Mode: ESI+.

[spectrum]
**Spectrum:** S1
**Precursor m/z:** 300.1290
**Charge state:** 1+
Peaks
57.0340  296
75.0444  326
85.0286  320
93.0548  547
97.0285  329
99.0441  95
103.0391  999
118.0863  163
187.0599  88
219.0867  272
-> C10H22NO9+; most likely C10H18O9 as [M+NH4]+. No structure assigned. Eluted at 20 s.

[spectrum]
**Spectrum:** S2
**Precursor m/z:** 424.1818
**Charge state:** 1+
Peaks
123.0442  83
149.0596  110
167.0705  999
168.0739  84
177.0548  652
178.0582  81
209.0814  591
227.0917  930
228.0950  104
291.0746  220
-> Fragments: 227.0917 C11H15O5+, 167.0705 C9H11O3+. The ion is C17H30NO11+. Eluted at 22 s.

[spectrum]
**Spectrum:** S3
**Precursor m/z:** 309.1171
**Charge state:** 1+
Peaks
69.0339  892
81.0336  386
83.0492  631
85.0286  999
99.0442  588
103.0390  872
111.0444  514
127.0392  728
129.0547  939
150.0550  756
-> The ion is C12H21O9+. Eluted at 22 s.

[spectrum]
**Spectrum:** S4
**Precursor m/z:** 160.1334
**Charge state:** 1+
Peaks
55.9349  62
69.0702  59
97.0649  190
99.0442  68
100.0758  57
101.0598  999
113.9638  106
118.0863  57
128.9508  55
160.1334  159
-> Peaks explained: 101.0598 C5H9O2+, 97.0649 C6H9O+, 69.0702 C5H9+. The ion is C8H18NO2+. Eluted at 23 s.

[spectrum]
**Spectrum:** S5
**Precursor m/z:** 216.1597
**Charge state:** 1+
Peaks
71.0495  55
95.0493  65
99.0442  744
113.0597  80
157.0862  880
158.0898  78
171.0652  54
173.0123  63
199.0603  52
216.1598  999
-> The ion is C11H22NO3+. Eluted at 27 s.

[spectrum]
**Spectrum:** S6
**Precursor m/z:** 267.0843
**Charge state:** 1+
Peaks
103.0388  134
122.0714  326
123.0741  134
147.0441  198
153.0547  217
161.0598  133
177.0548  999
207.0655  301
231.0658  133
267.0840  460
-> The ion is C11H16NaO6+. Another ion of the same compound would help confirm this. Eluted at 27 s.

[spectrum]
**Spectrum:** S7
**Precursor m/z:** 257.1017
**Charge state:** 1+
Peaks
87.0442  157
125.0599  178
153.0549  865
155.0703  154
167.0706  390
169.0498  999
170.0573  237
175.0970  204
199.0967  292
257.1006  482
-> Tentative composition C12H17O6+. Eluted at 30 s.

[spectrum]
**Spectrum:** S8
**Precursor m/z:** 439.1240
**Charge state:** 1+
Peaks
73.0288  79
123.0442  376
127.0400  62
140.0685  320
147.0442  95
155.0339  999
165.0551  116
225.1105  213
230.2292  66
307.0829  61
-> C20H23O11+; most likely C20H22O11 as [M+H]+. No structure assigned. Eluted at 44 s.
Possible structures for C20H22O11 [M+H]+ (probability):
  Oc1ccc(C2Oc3c(c(O)cc(O)c3OC3OCC(O)C(O)C3O)CC2O)cc1O (in silico) (19%)
  other (81%)

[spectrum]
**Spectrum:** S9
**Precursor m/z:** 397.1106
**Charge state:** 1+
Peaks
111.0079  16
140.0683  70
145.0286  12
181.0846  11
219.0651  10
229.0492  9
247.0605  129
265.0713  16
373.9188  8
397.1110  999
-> The ion is C16H22NaO10+. Eluted at 44 s.

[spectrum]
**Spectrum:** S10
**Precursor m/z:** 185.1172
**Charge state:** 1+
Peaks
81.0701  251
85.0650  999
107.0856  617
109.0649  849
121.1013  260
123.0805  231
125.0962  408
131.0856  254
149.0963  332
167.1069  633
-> Fragments: 167.1069 C10H15O2+, 109.0649 C7H9O+, 107.0856 C8H11+, 85.0650 C5H9O+. Level 3: related to the [M+H]+ ion of 6-[(2Z)-pent-2-en-1-yl]oxan-2-one, CCC=CCC1CCCC(=O)O1, with +O (+15.9949 Da). (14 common, 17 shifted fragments) That gives C10H16O3 ([M+H]+). The formula is firmer than the structure. Eluted at 73 s.

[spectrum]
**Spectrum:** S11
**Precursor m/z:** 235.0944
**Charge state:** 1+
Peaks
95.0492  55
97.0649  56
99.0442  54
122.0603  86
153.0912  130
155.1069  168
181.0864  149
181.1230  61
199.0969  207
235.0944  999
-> The ion is C11H16NaO4+. Another ion of the same compound would help confirm this. Eluted at 73 s.

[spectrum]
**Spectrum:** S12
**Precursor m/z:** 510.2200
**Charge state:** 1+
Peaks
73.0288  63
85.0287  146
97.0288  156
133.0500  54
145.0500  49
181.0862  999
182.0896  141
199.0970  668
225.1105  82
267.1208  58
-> Main product ions: 199.0970 C10H15O4+, 181.0862 C10H13O3+, 133.0500 C5H9O4+, 97.0288 C5H5O2+, 85.0287 C4H5O2+, 73.0288 C3H5O2+. C21H36NO13+; most likely C21H32O13 as [M+NH4]+. No structure assigned. Eluted at 77 s.

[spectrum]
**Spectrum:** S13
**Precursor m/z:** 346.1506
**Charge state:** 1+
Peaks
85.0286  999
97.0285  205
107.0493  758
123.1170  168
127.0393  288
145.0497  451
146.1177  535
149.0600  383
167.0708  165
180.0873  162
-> The ion is C15H24NO8+. Likely class: Organooxygen compounds. Eluted at 80 s.

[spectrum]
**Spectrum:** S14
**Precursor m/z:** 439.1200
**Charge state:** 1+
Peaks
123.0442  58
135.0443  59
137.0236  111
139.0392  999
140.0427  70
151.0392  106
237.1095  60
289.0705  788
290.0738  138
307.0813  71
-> No confident match or formula. Eluted at 89 s.

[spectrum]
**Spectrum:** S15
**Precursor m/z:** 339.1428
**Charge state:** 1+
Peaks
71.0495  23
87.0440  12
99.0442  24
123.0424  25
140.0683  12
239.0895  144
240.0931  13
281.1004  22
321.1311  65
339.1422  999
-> C15H24NaO7+; most likely C15H24O7 as [M+Na]+. No structure assigned. Eluted at 92 s.

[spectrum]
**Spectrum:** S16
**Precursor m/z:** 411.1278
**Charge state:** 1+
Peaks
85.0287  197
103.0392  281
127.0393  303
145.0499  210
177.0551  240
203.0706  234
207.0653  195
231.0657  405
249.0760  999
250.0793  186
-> Main product ions: 249.0760 C13H13O5+, 231.0657 C13H11O4+, 203.0706 C12H11O3+, 177.0551 C10H9O3+, 127.0393 C6H7O3+, 103.0392 C4H7O3+. The ion is C19H23O10+. Eluted at 95 s.

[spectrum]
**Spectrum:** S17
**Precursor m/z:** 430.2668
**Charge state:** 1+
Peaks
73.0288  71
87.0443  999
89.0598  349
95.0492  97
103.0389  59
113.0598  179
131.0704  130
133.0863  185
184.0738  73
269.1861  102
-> C18H40NO10+; most likely C18H36O10 as [M+NH4]+. No structure assigned. Eluted at 109 s.
Possible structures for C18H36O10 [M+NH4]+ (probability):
  CC(=O)OCCOCCOCCOCCOCCOCCOCCOCCO (in silico) (19%)
  OCCOCCOCCOC=COCCOCCOCCOCCOCCO (4%)
  other (77%)

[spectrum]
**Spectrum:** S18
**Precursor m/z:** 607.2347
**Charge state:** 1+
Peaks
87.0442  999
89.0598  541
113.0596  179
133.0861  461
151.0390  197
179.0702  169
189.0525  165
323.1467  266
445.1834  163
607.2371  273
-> C28H40NaO13+; most likely C28H40O13 as [M+Na]+. No structure assigned. Eluted at 119 s.
Possible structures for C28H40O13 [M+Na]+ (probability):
  COc1cc(CC(CO)C(COC2OC(CO)C(O)C(O)C2O)Cc2cc(OC)c(O)c(OC)c2)cc(OC)c1O (8%)
  COc1cc(CC(CO)C(CO)Cc2cc(OC)c(OC3OC(CO)C(O)C(O)C3O)c(OC)c2)cc(OC)c1O (8%)
  COCC(Cc1cc(OC)c(O)c(OC)c1)C(COC1OC(CO)C(O)C(O)C1O)Cc1cc(O)c(O)c(OC)c1 (4%)
  other (80%)

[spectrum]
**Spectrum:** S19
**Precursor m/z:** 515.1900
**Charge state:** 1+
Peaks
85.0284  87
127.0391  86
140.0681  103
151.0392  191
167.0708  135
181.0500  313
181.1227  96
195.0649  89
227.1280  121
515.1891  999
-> C25H32NaO10+; most likely C25H32O10 as [M+Na]+. No structure assigned. Another ion of the same compound would help confirm this. Eluted at 120 s.

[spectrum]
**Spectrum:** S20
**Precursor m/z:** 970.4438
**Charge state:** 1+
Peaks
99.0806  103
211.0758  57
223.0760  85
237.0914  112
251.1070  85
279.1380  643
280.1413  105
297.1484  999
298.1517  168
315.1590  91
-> C50H68NO18+; most likely C25H32O9 as [2M+NH4]+. No structure assigned. Another ion of the same compound would help confirm this. Eluted at 141 s.

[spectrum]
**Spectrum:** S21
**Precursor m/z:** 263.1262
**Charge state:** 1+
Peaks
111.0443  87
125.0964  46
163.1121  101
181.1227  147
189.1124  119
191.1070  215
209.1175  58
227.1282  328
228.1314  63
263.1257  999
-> The ion is C13H20NaO4+. Another ion of the same compound would help confirm this. Eluted at 145 s.

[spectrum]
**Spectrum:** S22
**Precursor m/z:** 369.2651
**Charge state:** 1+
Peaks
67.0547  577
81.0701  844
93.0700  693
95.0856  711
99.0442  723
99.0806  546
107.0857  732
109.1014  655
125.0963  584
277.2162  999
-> Assigned ions: 109.1014 C8H13+, 107.0857 C8H11+, 99.0442 C5H7O2+, 95.0856 C7H11+, 93.0700 C7H9+, 81.0701 C6H9+. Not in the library, but it fragments like Sterebin A (CC(=O)C=CC1C(C)(O)C(O)C(O)C2C(C)(C)CCCC21C) offset by +58.0419 = +C3H6O. (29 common, 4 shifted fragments) Ion C21H37O5+, neutral C21H36O5. The formula is firmer than the structure. Eluted at 168 s.

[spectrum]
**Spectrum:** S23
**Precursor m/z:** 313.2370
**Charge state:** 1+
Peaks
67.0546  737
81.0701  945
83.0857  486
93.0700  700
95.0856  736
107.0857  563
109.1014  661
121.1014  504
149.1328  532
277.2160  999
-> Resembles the [M+H]+ spectrum of FA 18:3;O (m/z 295.2268); the precursor differs by +H2O. (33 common, 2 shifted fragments) That gives C18H33O4+. Most simply water added: a hydrated form, or a less dehydrated ion of the same compound, position undetermined. The formula is firmer than the structure. Eluted at 175 s.

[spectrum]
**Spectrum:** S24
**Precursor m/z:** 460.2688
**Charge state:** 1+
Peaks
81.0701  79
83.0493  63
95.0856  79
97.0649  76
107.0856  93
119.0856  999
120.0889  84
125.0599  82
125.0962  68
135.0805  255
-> Peaks explained: 135.0805 C9H11O+, 119.0856 C9H11+. Formula C25H35N5O2 ([M+Na]+), rings plus double bonds: 11. No structure assigned. Eluted at 219 s.

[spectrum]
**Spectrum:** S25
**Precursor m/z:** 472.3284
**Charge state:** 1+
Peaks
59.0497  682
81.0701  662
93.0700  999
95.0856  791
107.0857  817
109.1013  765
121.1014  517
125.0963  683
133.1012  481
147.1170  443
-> Best formula C25H42O7 as [M+NH4]+; not identified further. Eluted at 225 s.

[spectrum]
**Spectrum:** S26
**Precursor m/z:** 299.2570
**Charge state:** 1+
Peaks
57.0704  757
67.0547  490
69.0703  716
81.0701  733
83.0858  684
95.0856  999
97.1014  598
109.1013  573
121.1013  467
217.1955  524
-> Level 3: related to FA 18:1, with +O (+15.9949 Da). (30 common, 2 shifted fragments) Formula C18H34O3, [M+H]+. Probably an extra oxygen (hydroxylated or oxidized form); the site is not known. The scaffold is a hypothesis. Eluted at 243 s.

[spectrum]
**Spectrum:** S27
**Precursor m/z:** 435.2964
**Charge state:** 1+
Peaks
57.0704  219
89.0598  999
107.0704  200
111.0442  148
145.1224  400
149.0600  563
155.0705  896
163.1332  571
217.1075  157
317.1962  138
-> Assigned ions: 163.1332 C8H19O3+, 155.0705 C8H11O3+, 89.0598 C4H9O2+. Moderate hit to Bis[2-(2-butoxyethoxy)ethyl] hexandioate, CCCCOCCOCCOC(=O)CCCCC(=O)OCCOCCOCCCC; C22H42O8 as [M+H]+. The formula is firmer than the structure. Eluted at 250 s.

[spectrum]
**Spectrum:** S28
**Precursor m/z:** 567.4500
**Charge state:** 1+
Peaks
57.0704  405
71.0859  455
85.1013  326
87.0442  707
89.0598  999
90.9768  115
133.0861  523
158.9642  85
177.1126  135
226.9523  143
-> C30H63O9+; most likely C30H62O9 as [M+H]+. No structure assigned. Likely class: Organooxygen compounds. Eluted at 294 s.
Possible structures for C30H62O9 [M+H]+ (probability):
  CCCCCCCCCCCCCCOCCOCCOCCOCCOCCOCCOCCOCCO (51%)
  other (49%)

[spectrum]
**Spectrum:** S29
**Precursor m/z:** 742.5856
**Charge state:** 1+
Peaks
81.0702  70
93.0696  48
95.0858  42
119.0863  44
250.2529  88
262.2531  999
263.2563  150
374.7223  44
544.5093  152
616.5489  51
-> Fragments: 616.5489 C36H74NO6+, 544.5093 C36H66NO2+, 262.2531 C18H32N+, 250.2529 C17H32N+, 93.0696 C7H9+, 81.0702 C6H9+. C42H80NO9+; most likely C42H79NO9 as [M+H]+. No structure assigned. Likely class: Sphingolipids. Eluted at 360 s.

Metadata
Organism: Homo sapiens
Mass spectrometer: Q Exactive
This injection: material: arm skin swab; method: C18 reverse phase, positive ESI, Q Exactive; time: day 0; extract: ethanol-water (9:1)
Repository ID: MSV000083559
